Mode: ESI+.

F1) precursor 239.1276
55.0551	40
57.0343	47	C3H5O+
59.0499	726	C3H7O+
69.0706	48	C5H9+
81.0705	45	C6H9+
90.9773	89
95.0498	41	C6H7O+
100.1125	114
105.0338	999	C7H5O+
106.0373	113
117.0913	63	C6H13O2+
123.0807	61	C8H11O+
126.1281	49
159.1172	32
163.0752	900	C10H11O2+ (loss of C3H8O2)
164.0787	68
170.9707	31
198.2219	142
Call: Ion C13H19O4+, likely [M+H]+ of C13H18O4; structure open. Likely class: Benzene and substituted derivatives. Elutes at 3.9 min.
Structure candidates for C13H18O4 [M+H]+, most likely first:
  1-(1-hydroxypropan-2-yloxy)propan-2-yl benzoate, CC(CO)OCC(C)OC(=O)c1ccccc1, p=5%
  3-(3-hydroxypropoxy)propyl benzoate, O=C(OCCCOCCCO)c1ccccc1, p=4%
  1-(2-hydroxypropoxy)propan-2-yl benzoate, CC(O)COCC(C)OC(=O)c1ccccc1, p=3%
  none of these, p=88%

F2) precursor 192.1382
72.0450	28
100.0761	67	C5H10NO+ (loss of C7H8)
119.0493	999	C8H7O+ (loss of C4H11N)
120.0526	94
128.0193	71
192.1381	671	precursor
Call: Composition C12H18NO+; not identified further. Likely class: Benzene and substituted derivatives. Elutes at 4.0 min.

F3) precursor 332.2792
57.0707	586	C4H9+
67.0549	532	C5H7+
69.0706	278	C5H9+
71.0862	328	C5H11+
81.0704	938	C6H9+
83.0860	252	C6H11+
93.0703	303	C7H9+
95.0859	999	C7H11+
107.0857	307	C8H11+
109.1015	562	C8H13+
121.1013	522	C9H13+
135.1169	342	C10H15+
155.1065	257	C9H15O2+
172.1331	373	C9H18NO2+
243.2104	261	C18H27+ (loss of H11NO4)
261.2212	415	C18H29O+ (loss of H9NO3)
279.2316	676	C18H31O2+ (loss of 2 H2O + NH3)
296.2580	375	C18H34NO2+ (loss of 2 H2O)
Call: Composition C18H38NO4+; not identified further. Elutes at 4.1 min.

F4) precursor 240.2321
55.0550	282	C4H7+
57.0706	167	C4H9+
60.0451	236	C2H6NO+
69.0705	444	C5H9+
80.9485	143
81.0704	256	C6H9+
83.0861	346	C6H11+
95.0860	315	C7H11+
100.1125	211	C6H14N+
111.1171	334	C8H15+
121.1012	387	C9H13+
131.9742	171
135.1167	169
177.1634	365	C13H21+ (loss of C2H9NO)
187.1483	255
198.2214	379	C13H28N+ (loss of C2H2O)
205.1590	165
240.2320	999	precursor
Call: Composition C15H30NO+; not identified further. Elutes at 4.2 min.

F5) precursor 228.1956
55.0550	228	C4H7+
67.0549	303	C5H7+
69.0705	215	C5H9+
81.0704	459	C6H9+
83.0861	411	C6H11+
93.0703	115	C7H9+
95.0859	999	C7H11+
97.1016	312	C7H13+
109.1014	632	C8H13+
111.0807	115	C7H11O+
119.0856	190	C9H11+
133.1012	240	C10H13+ (loss of C3H13NO2)
147.1167	125	C11H15+ (loss of C2H11NO2)
151.1481	101	C11H19+ (loss of C2H7NO2)
175.1480	618	C13H19+ (loss of 2 H2O + NH3)
176.1512	100
193.1586	272	C13H21O+ (loss of H2O + NH3)
228.1956	104	precursor
Call: Composition C13H26NO2+; not identified further. Likely class: Fatty Acyls. Elutes at 4.2 min.

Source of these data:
Instrument: Q Exactive
Study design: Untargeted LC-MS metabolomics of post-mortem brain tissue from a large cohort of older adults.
Run details: run type: blank
Data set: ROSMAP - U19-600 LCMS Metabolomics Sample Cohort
